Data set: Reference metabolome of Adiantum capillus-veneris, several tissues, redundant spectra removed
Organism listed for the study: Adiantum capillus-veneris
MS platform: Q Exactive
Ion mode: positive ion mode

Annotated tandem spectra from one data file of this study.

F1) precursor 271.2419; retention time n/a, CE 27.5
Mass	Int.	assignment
271.2422	100	precursor
119.0860	29	C9H11+
159.1168	29	C12H15+
109.1017	29	C8H13+
95.0861	27	C7H11+
105.0703	27	C8H9+
107.0861	26	C8H11+
81.0706	26	C6H9+
173.1327	24	C13H17+ loss of C7H14
215.1798	22	C16H23+ loss of C4H8
57.0708	22	C4H9+
93.0705	20	C7H9+
145.1015	20	C11H13+
71.0864	20	C5H11+
69.0707	19	C5H9+
121.1014	18	C9H13+
201.1643	17	C15H21+ loss of C5H10
67.0551	17	C5H7+
What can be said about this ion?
Ion formula C20H31+; adduct and structure open.

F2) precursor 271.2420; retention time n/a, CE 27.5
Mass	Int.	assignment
271.2422	100	precursor
81.0706	34	C6H9+
95.0861	31	C7H11+
107.0860	30	C8H11+
119.0859	29	C9H11+
109.1016	29	C8H13+
105.0703	27	C8H9+
159.1169	25	C12H15+
215.1796	24	C16H23+ loss of C4H8
93.0705	23	C7H9+
69.0707	21	C5H9+
147.1169	21	C11H15+
121.1015	19	C9H13+
173.1326	19	C13H17+ loss of C7H14
145.1013	18	C11H13+
135.1169	16	C10H15+
123.1171	16	C9H15+
67.0551	15	C5H7+
Identity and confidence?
Ion formula C20H31+; adduct and structure open.

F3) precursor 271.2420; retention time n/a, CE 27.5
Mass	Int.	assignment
271.2420	100	precursor
81.0706	34	C6H9+
95.0861	28	C7H11+
109.1016	27	C8H13+
107.0860	27	C8H11+
105.0703	25	C8H9+
119.0859	25	C9H11+
215.1797	22	C16H23+ loss of C4H8
69.0707	21	C5H9+
159.1169	19	C12H15+
93.0705	19	C7H9+
121.1015	19	C9H13+
147.1169	18	C11H15+
145.1014	17	C11H13+
133.1014	16	C10H13+
161.1327	15	C12H17+
201.1637	14	C15H21+ loss of C5H10
173.1326	14	C13H17+ loss of C7H14
Identity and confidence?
Ion formula C20H31+; adduct and structure open.

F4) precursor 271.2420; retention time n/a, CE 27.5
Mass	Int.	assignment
271.2421	100	precursor
109.1016	45	C8H13+
119.0859	38	C9H11+
105.0704	36	C8H9+
95.0861	36	C7H11+
81.0706	36	C6H9+
107.0860	33	C8H11+
69.0707	27	C5H9+
159.1170	26	C12H15+
147.1169	24	C11H15+
93.0705	23	C7H9+
215.1794	23	C16H23+ loss of C4H8
123.1171	22	C9H15+
121.1014	21	C9H13+
67.0551	21	C5H7+
145.1012	20	C11H13+
133.1015	19	C10H13+
135.1170	19	C10H15+
Best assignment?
Ion formula C20H31+; adduct and structure open.

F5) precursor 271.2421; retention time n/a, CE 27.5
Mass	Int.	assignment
271.2420	100	precursor
189.1638	93	C14H21+ loss of C6H10
105.0703	47	C8H9+
119.0858	47	C9H11+
81.0706	46	C6H9+
147.1169	43	C11H15+
95.0861	43	C7H11+
133.1013	36	C10H13+
69.0707	35	C5H9+
107.0860	31	C8H11+
109.1015	30	C8H13+
159.1169	30	C12H15+
93.0704	28	C7H9+
187.1482	26	C14H19+ loss of C6H12
215.1797	26	C16H23+ loss of C4H8
145.1013	25	C11H13+
121.1014	23	C9H13+
123.1171	21	C9H15+
Annotation?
Ion formula C20H31+; adduct and structure open.

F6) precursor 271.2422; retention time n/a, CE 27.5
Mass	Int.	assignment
271.2422	100	precursor
81.0706	38	C6H9+
107.0861	36	C8H11+
105.0704	36	C8H9+
95.0862	33	C7H11+
119.0859	30	C9H11+
109.1015	29	C8H13+
93.0706	27	C7H9+
69.0708	25	C5H9+
159.1172	23	C12H15+
215.1798	21	C16H23+ loss of C4H8
147.1171	21	C11H15+
121.1015	21	C9H13+
145.1013	20	C11H13+
67.0551	20	C5H7+
123.1172	18	C9H15+
133.1015	16	C10H13+
173.1328	16	C13H17+ loss of C7H14
Which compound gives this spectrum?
Ion formula C20H31+; adduct and structure open.

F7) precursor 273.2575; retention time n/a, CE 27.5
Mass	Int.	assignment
273.2577	100	precursor
95.0861	36	C7H11+
107.0860	34	C8H11+
81.0706	30	C6H9+
69.0707	29	C5H9+
163.1483	25	C12H19+
109.1016	24	C8H13+
217.1953	23	C16H25+ loss of C4H8
121.1015	23	C9H13+
149.1327	18	C11H17+
93.0705	18	C7H9+
135.1169	17	C10H15+
123.1171	15	C9H15+
175.1484	14	C13H19+ loss of C7H14
105.0703	14	C8H9+
119.0860	13	C9H11+
67.0550	12	C5H7+
161.1329	12	C12H17+
What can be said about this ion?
Ion formula C20H33+; adduct and structure open.

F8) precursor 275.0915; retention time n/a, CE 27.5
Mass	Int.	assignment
233.0446	100	C12H9O5+ loss of C3H6
191.0340	95	C10H7O4+ loss of C5H8O
275.0915	73	precursor
131.0494	44	C9H7O+
159.0444	30	C10H7O2+
205.0135	27
205.0494	25	C11H9O4+ loss of C4H6O
97.0654	21	C6H9O+
163.0392	20	C9H7O3+
177.0549	19	C10H9O3+ loss of C5H6O2
187.0392	18	C11H7O3+ loss of C4H8O2
149.0600	15	C9H9O2+
179.0337	14	C9H7O4+ loss of C6H8O
257.0807	14	C15H13O4+ loss of H2O
231.0654	12	C13H11O4+ loss of C2H4O
135.0441	12	C8H7O2+
105.0704	11	C8H9+
79.0550	11	C6H7+
Identity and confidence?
Likely formula C15H14O5 ([M+H]+, ion C15H15O5+).

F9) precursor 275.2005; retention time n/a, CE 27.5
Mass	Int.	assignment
191.1430	100	C13H19O+ loss of C5H8O
275.2007	45	precursor
135.0805	22	C9H11O+
111.0808	22	C7H11O+
123.0807	16	C8H11O+
181.1222	15	C11H17O2+ loss of C7H10
171.1171	15	C13H15+
69.0707	14	C5H9+
131.0857	13	C10H11+
105.0703	12	C8H9+
93.0705	12	C7H9+
119.0857	11	C9H11+
159.1169	10	C12H15+
257.1899	9	C18H25O+ loss of H2O
107.0859	9	C8H11+
95.0861	9	C7H11+
147.1169	9	C11H15+
81.0705	8	C6H9+
Best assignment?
Ion formula C18H27O2+; adduct and structure open.
Structure candidates for C18H26O2 [M+H]+, most likely first: CC(=O)C=CC=C(C)C=CC12OC1(C)CCCC2(C)C, p=0.36 | CC(=O)CCC=C(C)C=CC1=C(C)C(=O)CCC1(C)C, p=0.17 | CC(=O)CCC=C(C)C=CC1C(C)=CC(=O)CC1(C)C, p=0.04 | CC(=O)C=CC1(C)C(C)CCC2(C)C(C)=CC(=O)CC21, p=0.04 | none of these, p=0.39

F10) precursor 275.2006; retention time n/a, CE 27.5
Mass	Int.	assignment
105.0704	100	C8H9+
275.2008	86	precursor
133.1014	57	C10H13+
91.0549	57	C7H7+
119.0859	44	C9H11+
81.0706	40	C6H9+
79.0549	23	C6H7+
93.0705	22	C7H9+
147.1169	19	C11H15+
131.0858	19	C10H11+
67.0551	19	C5H7+
55.0552	17	C4H7+
145.1014	15	C11H13+
95.0861	13	C7H11+
117.0702	13	C9H9+
69.0707	13	C5H9+
97.0654	11	C6H9O+
107.0860	10	C8H11+
Identity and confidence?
Ion formula C18H27O2+; adduct and structure open.

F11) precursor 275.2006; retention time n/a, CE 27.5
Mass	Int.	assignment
275.2018	100	precursor
105.0704	45	C8H9+
119.0859	36	C9H11+
91.0548	32	C7H7+
133.1014	32	C10H13+
93.0705	30	C7H9+
131.0858	28	C10H11+
81.0706	27	C6H9+
67.0551	26	C5H7+
145.1012	25	C11H13+
107.0859	25	C8H11+
95.0862	24	C7H11+
147.1168	22	C11H15+
69.0707	21	C5H9+
79.0550	21	C6H7+
187.1480	21	C14H19+ loss of C4H8O2
257.1910	20	C18H25O+ loss of H2O
159.1171	18	C12H15+
Annotation?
Ion formula C18H27O2+; adduct and structure open.

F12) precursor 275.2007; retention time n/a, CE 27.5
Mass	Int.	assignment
275.2008	100	precursor
105.0704	86	C8H9+
91.0549	55	C7H7+
133.1013	50	C10H13+
119.0859	41	C9H11+
81.0706	40	C6H9+
79.0550	26	C6H7+
93.0705	25	C7H9+
131.0858	23	C10H11+
67.0551	23	C5H7+
147.1170	22	C11H15+
107.0859	18	C8H11+
95.0861	17	C7H11+
145.1013	17	C11H13+
55.0551	16	C4H7+
97.0654	15	C6H9O+
55.0188	13	C3H3O+
117.0703	13	C9H9+
Which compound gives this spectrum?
Ion formula C18H27O2+; adduct and structure open.

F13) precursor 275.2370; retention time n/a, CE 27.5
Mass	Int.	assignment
123.0807	100	C8H11O+
275.2373	15	precursor
95.0861	13	C7H11+
137.0962	9	C9H13O+
111.0809	6	C7H11O+
81.0706	6	C6H9+
67.0551	5	C5H7+
123.1168	5	C9H15+
109.1016	4
93.0705	3
257.2264	2
151.1482	2
105.0704	2
Identity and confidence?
Likely formula C19H30O ([M+H]+, ion C19H31O+).
Structure candidates for C19H30O [M+H]+, most likely first: C=C1C(=O)CCC2C1(C)CCC1C(C)(C)CCCC12C, p=0.18 | CCC1=C2CCC3C(C)(C)CCCC3(C)C2CCC1=O, p=0.08 | CC(=O)C1=CC2(C)CCC3C(C)(C)CCCC3(C)C2C1, p=0.04 | CC(C)C1CCC2(C)CC3=CC(=O)CC3C(C)CCC12, p=0.04 | none of these, p=0.66

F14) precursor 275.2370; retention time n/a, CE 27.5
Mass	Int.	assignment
123.0807	100	C8H11O+
275.2374	15	precursor
95.0861	13	C7H11+
137.0962	10	C9H13O+
111.0808	6	C7H11O+
81.0706	6	C6H9+
67.0551	6	C5H7+
123.1168	5	C9H15+
109.1016	4	C8H13+
93.0704	4
105.0704	3
257.2267	3
119.0857	2
107.0861	2
91.0548	2
151.1483	2
69.0706	2
137.1327	2
Which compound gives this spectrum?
Likely formula C19H30O ([M+H]+, ion C19H31O+).
Structure candidates for C19H30O [M+H]+, most likely first: C=C1C(=O)CCC2C1(C)CCC1C(C)(C)CCCC12C, p=0.18 | CCC1=C2CCC3C(C)(C)CCCC3(C)C2CCC1=O, p=0.08 | CC(=O)C1=CC2(C)CCC3C(C)(C)CCCC3(C)C2C1, p=0.04 | CC(C)C1CCC2(C)CC3=CC(=O)CC3C(C)CCC12, p=0.04 | none of these, p=0.66

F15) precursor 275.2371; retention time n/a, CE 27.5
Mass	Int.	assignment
123.0807	100	C8H11O+
275.2368	17	precursor
95.0861	14	C7H11+
137.0962	10	C9H13O+
81.0706	7	C6H9+
111.0808	6	C7H11O+
123.1169	5	C9H15+
109.1015	5	C8H13+
67.0551	5	C5H7+
257.2267	3
93.0705	3
107.0859	2
105.0704	2
137.1324	2
151.1481	2
69.0706	2
121.1015	2
Identity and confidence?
Likely formula C19H30O ([M+H]+, ion C19H31O+).
Structure candidates for C19H30O [M+H]+, most likely first: C=C1C(=O)CCC2C1(C)CCC1C(C)(C)CCCC12C, p=0.18 | CCC1=C2CCC3C(C)(C)CCCC3(C)C2CCC1=O, p=0.08 | CC(=O)C1=CC2(C)CCC3C(C)(C)CCCC3(C)C2C1, p=0.04 | CC(C)C1CCC2(C)CC3=CC(=O)CC3C(C)CCC12, p=0.04 | none of these, p=0.66

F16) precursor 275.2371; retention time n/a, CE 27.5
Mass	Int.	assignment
123.0807	100	C8H11O+
275.2373	13	precursor
95.0861	11	C7H11+
137.0963	9	C9H13O+
81.0706	7	C6H9+
111.0808	6	C7H11O+
123.1169	5	C9H15+
67.0551	5	C5H7+
109.1016	5	C8H13+
105.0704	4
93.0705	4
119.0858	3
257.2266	2
79.0550	2
91.0549	2
55.0551	2
107.0860	2
137.1323	2
Annotation?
Likely formula C19H30O ([M+H]+, ion C19H31O+). Likely class: Prenol lipids.
Structure candidates for C19H30O [M+H]+, most likely first: C=C1C(=O)CCC2C1(C)CCC1C(C)(C)CCCC12C, p=0.18 | CCC1=C2CCC3C(C)(C)CCCC3(C)C2CCC1=O, p=0.08 | CC(=O)C1=CC2(C)CCC3C(C)(C)CCCC3(C)C2C1, p=0.04 | CC(C)C1CCC2(C)CC3=CC(=O)CC3C(C)CCC12, p=0.04 | none of these, p=0.66

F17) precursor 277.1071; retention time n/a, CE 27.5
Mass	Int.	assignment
259.0967	100	C15H15O4+ loss of H2O
163.0391	100	C9H7O3+
217.0498	50	C12H9O4+ loss of C3H8O
97.0653	44	C6H9O+
69.0707	40	C5H9+
135.0443	29	C8H7O2+
233.0812	25	C13H13O4+ loss of C2H4O
191.0344	22	C10H7O4+ loss of C5H10O
79.0550	21	C6H7+
145.0285	16	C9H5O2+
81.0707	14	C6H9+
55.0187	12	C3H3O+
117.0340	12	C8H5O+
67.0551	10	C5H7+
95.0859	8	C7H11+
93.0706	8	C7H9+
89.0392	8	C7H5+
277.1084	8	precursor
Which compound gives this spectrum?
Ion formula C15H17O5+; adduct and structure open.

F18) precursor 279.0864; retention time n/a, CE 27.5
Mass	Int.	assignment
147.0441	100	C9H7O2+
119.0495	21	C8H7O+
261.0761	7	C14H13O5+ loss of H2O
201.0548	7	C12H9O3+ loss of C2H6O3
149.0235	6	C8H5O3+
91.0548	6	C7H7+
97.0290	5	C5H5O2+
69.0343	2
What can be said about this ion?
Ion formula C14H15O6+; adduct and structure open.
Structure candidates for C14H16O7 [M+H-H2O]+, most likely first: O=C(C=Cc1ccc(O)cc1)OCC1OC(O)C(O)C1O, p=0.43 | O=C(C=Cc1ccc(O)cc1)OC1C(O)OCC(O)C1O, p=0.18 | none of these, p=0.39

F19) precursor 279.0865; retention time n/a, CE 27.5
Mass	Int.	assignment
147.0442	100	C9H7O2+
119.0495	20	C8H7O+
261.0761	9	C14H13O5+ loss of H2O
201.0548	8	C12H9O3+ loss of C2H6O3
91.0548	7	C7H7+
149.0234	5	C8H5O3+
97.0289	4	C5H5O2+
Annotation?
Ion formula C14H15O6+; adduct and structure open.
Structure candidates for C14H16O7 [M+H-H2O]+, most likely first: O=C(C=Cc1ccc(O)cc1)OCC1OC(O)C(O)C1O, p=0.43 | O=C(C=Cc1ccc(O)cc1)OC1C(O)OCC(O)C1O, p=0.18 | none of these, p=0.39

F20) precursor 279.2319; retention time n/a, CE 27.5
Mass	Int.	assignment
81.0706	100	C6H9+
67.0551	96	C5H7+
95.0861	82	C7H11+
149.0235	53
109.1016	44	C8H13+
279.2320	38	precursor
123.1171	23	C9H15+
79.0550	16	C6H7+
93.0705	15	C7H9+
55.0551	11	C4H7+
69.0707	11	C5H9+
107.0859	11	C8H11+
121.1015	11	C9H13+
57.0708	9	C4H9+
137.1327	9	C10H17+
91.0548	6	C7H7+
83.0862	6	C6H11+
131.0860	5	C10H11+
Which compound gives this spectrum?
Ion formula C18H31O2+; adduct and structure open.

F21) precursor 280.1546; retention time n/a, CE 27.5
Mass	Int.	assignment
280.1545	100	precursor
175.0757	17	C11H11O2+
61.0293	11	C2H5O2+
147.0805	9	C10H11O+
129.0702	8	C10H9+
98.9759	7
85.0292	6	C4H5O2+
248.1286	6	C14H18NO3+ loss of CH4O
262.1445	6	C15H20NO3+ loss of H2O
84.0815	5	C5H10N+
177.0913	5	C11H13O2+
105.0703	5	C8H9+
191.0392	5
159.0809	5	C11H11O+
161.0599	4	C10H9O2+
157.0650	4
91.0548	4	C7H7+
230.1177	4	C14H16NO2+ loss of CH6O2
Identity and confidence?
Ion formula C15H22NO4+; adduct and structure open.

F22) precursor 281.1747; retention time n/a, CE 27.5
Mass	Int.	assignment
79.0550	100	C6H7+
67.0551	78	C5H7+
91.0548	76	C7H7+
81.0706	71	C6H9+
93.0704	68	C7H9+
105.0703	57	C8H9+
95.0861	42	C7H11+
147.1169	41	C11H15+
281.1736	37	precursor
171.1168	34	C13H15+
119.0859	33	C9H11+
83.0498	32	C5H7O+
55.0551	31	C4H7+
95.0497	28	C6H7O+
107.0861	23	C8H11+
57.0344	23	C3H5O+
161.1325	19	C12H17+
129.0701	19	C10H9+
Identity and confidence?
Ion formula C16H25O4+; adduct and structure open.

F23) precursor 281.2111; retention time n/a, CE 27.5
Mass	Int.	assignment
281.2113	100	precursor
95.0861	90	C7H11+
85.0655	75	C5H9O+
81.0705	65	C6H9+
109.1016	49	C8H13+
107.0860	46	C8H11+
93.0705	43	C7H9+
71.0500	40	C4H7O+
67.0551	40	C5H7+
55.0551	34	C4H7+
105.0704	34	C8H9+
119.0858	33	C9H11+
121.1014	33	C9H13+
69.0707	28	C5H9+
245.1905	26	C17H25O+ loss of 2 H2O
227.1795	26	C17H23+ loss of 3 H2O
83.0499	25	C5H7O+
159.1171	25
Which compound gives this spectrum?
Ion formula C17H29O3+; adduct and structure open.

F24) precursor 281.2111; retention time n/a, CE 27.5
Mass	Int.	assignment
281.2112	100	precursor
95.0861	94	C7H11+
85.0654	80	C5H9O+
81.0706	64	C6H9+
109.1016	53	C8H13+
107.0859	50	C8H11+
93.0704	44	C7H9+
119.0859	39	C9H11+
67.0550	37	C5H7+
55.0551	36	C4H7+
121.1014	34	C9H13+
71.0499	34	C4H7O+
105.0703	32	C8H9+
145.1014	31	C11H13+
159.1169	26
227.1794	25	C17H23+ loss of 3 H2O
69.0707	24	C5H9+
245.1902	23	C17H25O+ loss of 2 H2O
Annotation?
Ion formula C17H29O3+; adduct and structure open.

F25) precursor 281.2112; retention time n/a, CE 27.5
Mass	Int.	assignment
281.2114	100	precursor
95.0861	92	C7H11+
81.0706	90	C6H9+
85.0655	59	C5H9O+
107.0860	56	C8H11+
93.0705	55	C7H9+
67.0551	48	C5H7+
109.1016	47	C8H13+
105.0704	37	C8H9+
119.0859	35	C9H11+
79.0550	31	C6H7+
145.1013	31	C11H13+
91.0549	27	C7H7+
121.1015	27	C9H13+
133.1014	26	C10H13+
69.0708	23	C5H9+
87.0447	23	C4H7O2+
159.1170	23
What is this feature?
Ion formula C17H29O3+; adduct and structure open.

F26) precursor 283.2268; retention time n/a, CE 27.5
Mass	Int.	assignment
85.0655	100	C5H9O+
95.0861	80	C7H11+
81.0706	72	C6H9+
109.1016	59	C8H13+
265.2164	46	C17H29O2+ loss of H2O
107.0859	45	C8H11+
67.0551	36	C5H7+
93.0704	36	C7H9+
69.0708	34	C5H9+
119.0857	34	C9H11+
121.1016	30	C9H13+
105.0701	29	C8H9+
123.1172	29	C9H15+
71.0500	27	C4H7O+
159.1171	26
147.1170	24	C11H15+
247.2055	22	C17H27O+ loss of 2 H2O
229.1952	22	C17H25+ loss of 3 H2O
What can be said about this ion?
Ion formula C17H31O3+; adduct and structure open.

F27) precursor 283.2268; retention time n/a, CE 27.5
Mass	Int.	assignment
85.0655	100	C5H9O+
95.0861	77	C7H11+
81.0706	71	C6H9+
109.1016	55	C8H13+
107.0860	48	C8H11+
265.2170	47	C17H29O2+ loss of H2O
93.0705	46	C7H9+
67.0551	44	C5H7+
119.0858	40	C9H11+
69.0707	36	C5H9+
105.0703	34	C8H9+
121.1015	32	C9H13+
147.1171	29	C11H15+
123.1171	28	C9H15+
159.1172	27
71.0500	25	C4H7O+
229.1950	24	C17H25+ loss of 3 H2O
55.0551	23	C4H7+
Which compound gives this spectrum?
Ion formula C17H31O3+; adduct and structure open.

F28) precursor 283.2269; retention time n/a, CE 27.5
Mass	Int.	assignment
85.0654	100	C5H9O+
95.0861	93	C7H11+
81.0706	90	C6H9+
107.0859	62	C8H11+
93.0704	59	C7H9+
109.1015	55	C8H13+
67.0550	52	C5H7+
265.2169	49	C17H29O2+ loss of H2O
119.0858	45	C9H11+
121.1014	44	C9H13+
79.0550	44	C6H7+
105.0702	44	C8H9+
69.0707	40	C5H9+
55.0551	37	C4H7+
145.1011	37	C11H13+
159.1170	32
71.0500	29	C4H7O+
163.1117	29
Best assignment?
Ion formula C17H31O3+; adduct and structure open.

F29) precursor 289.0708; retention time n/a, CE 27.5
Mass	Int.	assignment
135.0442	100	C8H7O2+
123.0444	48	C7H7O2+
139.0391	35	C7H7O3+
127.0393	29	C6H7O3+
111.0445	22	C6H7O2+
163.0391	17	C9H7O3+
151.0392	15	C8H7O3+
93.0340	9	C6H5O+
289.0695	9	precursor
261.0760	8	C14H13O5+ loss of CO
271.0601	8	C15H11O5+ loss of H2O
252.9794	7
65.0395	6	C5H5+
259.0609	6	C14H11O5+ loss of CH2O
149.0235	6	C8H5O3+
107.0496	6	C7H7O+
56.9658	5
231.0657	5	C13H11O4+ loss of C2H2O2
What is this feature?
Likely formula C15H12O6 ([M+H]+, ion C15H13O6+).
Structure candidates for C15H12O6 [M+H]+, most likely first: 2-(3,4-dihydroxyphenyl)-2H-chromene-3,5,7-triol, OC1=Cc2c(O)cc(O)cc2OC1c1ccc(O)c(O)c1, p=0.12 | Oc1ccc2c(c1)OC1c3c(O)cc(O)cc3OC2C1O, p=0.06 | 2-(2,6-dihydroxyphenyl)-5,7-dihydroxy-4H-chromen-3-one, O=C1Cc2c(O)cc(O)cc2OC1c1c(O)cccc1O, p=0.05 | none of these, p=0.77
